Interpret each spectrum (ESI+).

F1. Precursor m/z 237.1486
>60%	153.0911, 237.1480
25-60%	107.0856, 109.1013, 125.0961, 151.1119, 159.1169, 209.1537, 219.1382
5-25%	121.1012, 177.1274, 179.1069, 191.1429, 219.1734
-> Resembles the [M+H-2H2O]+ spectrum of Dihydroartemisinin (CC1CCC2C(C)C(O)OC3OC4(C)CCC1C32OO4, m/z 249.1485); the precursor differs by -C. That gives C14H21O3+. The formula is firmer than the structure. Observed at 7.3 min.
Assigned peaks: 237.1480 = C14H21O3+ precursor; 219.1382 = C14H19O2+ (loss of H2O); 209.1537 = C13H21O2+ (loss of CO); 191.1429 = C13H19O+ (loss of CH2O2); 179.1069 = C11H15O2+ (loss of C3H6O); 177.1274 = C12H17O+ (loss of C2H4O2); 159.1169 = C12H15+ (loss of C2H6O3); 151.1119 = C10H15O+ (loss of C4H6O2); 121.1012 = C9H13+; 109.1013 = C8H13+; 107.0856 = C8H11+

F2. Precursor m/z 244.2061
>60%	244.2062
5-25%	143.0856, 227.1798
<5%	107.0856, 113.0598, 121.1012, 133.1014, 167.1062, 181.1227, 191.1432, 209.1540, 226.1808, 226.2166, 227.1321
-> Composition C17H26N+; not identified further. Observed at 7.3 min.
Assigned peaks: 244.2062 = C17H26N+ precursor; 227.1798 = C17H23+ (loss of NH3); 143.0856 = C11H11+; 133.1014 = C10H13+

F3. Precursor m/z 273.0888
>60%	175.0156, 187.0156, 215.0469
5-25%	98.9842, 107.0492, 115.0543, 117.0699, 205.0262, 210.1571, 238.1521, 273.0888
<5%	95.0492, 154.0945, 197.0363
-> Composition C14H18KO3+; not identified further. Another ion of the same compound would help confirm this. Observed at 7.3 min.
Assigned peaks: 273.0888 = C14H18KO3+ precursor; 215.0469 = C11H12KO2+ (loss of C3H6O); 205.0262 = C9H10KO3+ (loss of C5H8); 197.0363 = C11H10KO+ (loss of C3H8O2); 187.0156 = C9H8KO2+ (loss of C5H10O); 175.0156 = C8H8KO2+ (loss of C6H10O); 117.0699 = C9H9+; 115.0543 = C9H7+; 107.0492 = C7H7O+; 98.9842 = C2H4KO2+

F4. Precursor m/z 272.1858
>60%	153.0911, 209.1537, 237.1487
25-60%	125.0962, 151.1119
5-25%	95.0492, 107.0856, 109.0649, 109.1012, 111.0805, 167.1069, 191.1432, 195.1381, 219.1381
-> Composition C14H26NO4+; not identified further. Observed at 7.3 min.
Assigned peaks: 237.1487 = C14H21O3+ (loss of H2O + NH3); 219.1381 = C14H19O2+ (loss of 2 H2O + NH3); 209.1537 = C13H21O2+ (loss of CH5NO2); 195.1381 = C12H19O2+ (loss of C2H7NO2); 191.1432 = C13H19O+ (loss of CH7NO3); 167.1069 = C10H15O2+; 153.0911 = C9H13O2+; 151.1119 = C10H15O+; 125.0962 = C8H13O+; 111.0805 = C7H11O+; 109.1012 = C8H13+; 109.0649 = C7H9O+; 107.0856 = C8H11+; 95.0492 = C6H7O+

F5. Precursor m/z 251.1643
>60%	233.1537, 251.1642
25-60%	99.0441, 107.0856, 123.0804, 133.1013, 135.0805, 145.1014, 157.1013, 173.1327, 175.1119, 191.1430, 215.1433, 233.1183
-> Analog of Damsin (C=C1C(=O)OC2C1CCC(C)C1CCC(=O)C12C); mass difference +2.0157, +H2. That gives C15H22O3 ([M+H]+). The link is tentative. Observed at 7.4 min.
Assigned peaks: 251.1642 = C15H23O3+ precursor; 233.1537 = C15H21O2+ (loss of H2O); 215.1433 = C15H19O+ (loss of 2 H2O); 191.1430 = C13H19O+ (loss of C2H4O2); 175.1119 = C12H15O+ (loss of C3H8O2); 173.1327 = C13H17+ (loss of C2H6O3); 157.1013 = C12H13+ (loss of C3H10O3); 145.1014 = C11H13+; 135.0805 = C9H11O+; 133.1013 = C10H13+; 123.0804 = C8H11O+; 107.0856 = C8H11+

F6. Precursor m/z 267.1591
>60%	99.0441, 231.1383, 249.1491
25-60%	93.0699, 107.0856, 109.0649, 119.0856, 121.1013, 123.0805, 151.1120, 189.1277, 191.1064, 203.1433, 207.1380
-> Composition C15H23O4+; not identified further. Observed at 7.4 min.
Assigned peaks: 249.1491 = C15H21O3+ (loss of H2O); 231.1383 = C15H19O2+ (loss of 2 H2O); 207.1380 = C13H19O2+ (loss of C2H4O2); 203.1433 = C14H19O+ (loss of CH2O2 + H2O); 191.1064 = C12H15O2+ (loss of C3H8O2); 189.1277 = C13H17O+ (loss of C2H6O3); 151.1120 = C10H15O+; 123.0805 = C8H11O+; 121.1013 = C9H13+; 119.0856 = C9H11+; 109.0649 = C7H9O+; 107.0856 = C8H11+; 99.0441 = C5H7O2+; 93.0699 = C7H9+

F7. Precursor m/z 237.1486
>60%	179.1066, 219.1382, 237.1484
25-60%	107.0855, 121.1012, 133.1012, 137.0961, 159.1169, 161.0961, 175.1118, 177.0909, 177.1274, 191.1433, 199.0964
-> Composition C14H21O3+; not identified further. Observed at 7.4 min.
Assigned peaks: 237.1484 = C14H21O3+ precursor; 219.1382 = C14H19O2+ (loss of H2O); 191.1433 = C13H19O+ (loss of CH2O2); 179.1066 = C11H15O2+ (loss of C3H6O); 177.1274 = C12H17O+ (loss of C2H4O2); 177.0909 = C11H13O2+ (loss of C3H8O); 175.1118 = C12H15O+ (loss of C2H6O2); 161.0961 = C11H13O+ (loss of C3H8O2); 159.1169 = C12H15+ (loss of C2H6O3); 137.0961 = C9H13O+; 133.1012 = C10H13+; 121.1012 = C9H13+; 107.0855 = C8H11+

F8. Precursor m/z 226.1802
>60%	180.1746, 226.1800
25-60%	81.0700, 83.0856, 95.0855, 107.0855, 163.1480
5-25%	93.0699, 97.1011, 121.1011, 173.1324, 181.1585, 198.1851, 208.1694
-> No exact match. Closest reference: Brassylic acid, O=C(O)CCCCCCCCCCCC(=O)O ([M+H-H2O]+ 227.1642), shifted by -0.9840 (+HN -O). That gives C13H24NO2+. Most simply O replaced by NH (such as acid to amide), position undetermined. The scaffold is a hypothesis. Observed at 7.4 min.
Assigned peaks: 226.1800 = C13H24NO2+ precursor; 208.1694 = C13H22NO+ (loss of H2O); 181.1585 = C12H21O+ (loss of CH3NO); 180.1746 = C12H22N+ (loss of CH2O2); 173.1324 = C13H17+ (loss of 2 H2O + NH3); 163.1480 = C12H19+ (loss of CH5NO2); 121.1011 = C9H13+; 107.0855 = C8H11+; 97.1011 = C7H13+; 95.0855 = C7H11+; 93.0699 = C7H9+; 83.0856 = C6H11+; 81.0700 = C6H9+

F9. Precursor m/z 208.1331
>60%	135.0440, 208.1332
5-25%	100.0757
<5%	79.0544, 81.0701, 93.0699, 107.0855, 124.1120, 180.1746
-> Composition C12H18NO2+; not identified further. Likely class: Benzene and substituted derivatives. Observed at 7.4 min.
Assigned peaks: 208.1332 = C12H18NO2+ precursor; 135.0440 = C8H7O2+ (loss of C4H11N); 100.0757 = C5H10NO+

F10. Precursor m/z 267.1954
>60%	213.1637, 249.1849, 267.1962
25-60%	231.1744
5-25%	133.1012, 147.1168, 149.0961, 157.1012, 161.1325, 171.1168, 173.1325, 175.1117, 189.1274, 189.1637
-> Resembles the [M+H-H2O]+ spectrum of aphidicolin (CC1(CO)C(O)CCC2(C)C1CCC1CC3CC12CCC3(O)CO, m/z 321.2424); the precursor differs by -C4H6. Ion formula C16H27O3+. The link is tentative. Observed at 7.5 min.
Assigned peaks: 267.1962 = C16H27O3+ precursor; 249.1849 = C16H25O2+ (loss of H2O); 231.1744 = C16H23O+ (loss of 2 H2O); 213.1637 = C16H21+ (loss of 3 H2O); 189.1274 = C13H17O+ (loss of C3H10O2); 173.1325 = C13H17+ (loss of C3H10O3); 171.1168 = C13H15+ (loss of C3H12O3); 161.1325 = C12H17+; 149.0961 = C10H13O+; 147.1168 = C11H15+; 133.1012 = C10H13+

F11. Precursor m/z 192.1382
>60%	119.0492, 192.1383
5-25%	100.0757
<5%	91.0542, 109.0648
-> C12H17NO, seen as [M+H]+; assigned to DEET, CCN(CC)C(=O)c1cccc(C)c1. Likely class: Benzene and substituted derivatives. Observed at 7.5 min.
Chance of each structure for C12H17NO [M+H]+: DEET, CCN(CC)C(=O)c1cccc(C)c1: 0.94; something else: 0.06
Assigned peaks: 192.1383 = C12H18NO+ precursor; 119.0492 = C8H7O+ (piece *C(=O)c1cccc(C)c1); 100.0757 = C5H10NO+ (piece *C(=O)N(CC)CC)

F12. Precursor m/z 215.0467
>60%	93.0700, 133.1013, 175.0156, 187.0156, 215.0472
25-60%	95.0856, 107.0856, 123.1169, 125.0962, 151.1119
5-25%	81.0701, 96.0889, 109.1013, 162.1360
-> C9H12O4P+; most likely C9H11O4P as [M+H]+. No structure assigned. Observed at 7.5 min.
Assigned peaks: 215.0472 = C9H12O4P+ precursor; 187.0156 = C7H8O4P+ (loss of C2H4); 175.0156 = C6H8O4P+ (loss of C3H4); 107.0856 = C8H11+; 95.0856 = C7H11+; 93.0700 = C7H9+; 81.0701 = C6H9+

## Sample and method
Source given for the study: environmental samples
Mass spectrometer: Q Exactive
Study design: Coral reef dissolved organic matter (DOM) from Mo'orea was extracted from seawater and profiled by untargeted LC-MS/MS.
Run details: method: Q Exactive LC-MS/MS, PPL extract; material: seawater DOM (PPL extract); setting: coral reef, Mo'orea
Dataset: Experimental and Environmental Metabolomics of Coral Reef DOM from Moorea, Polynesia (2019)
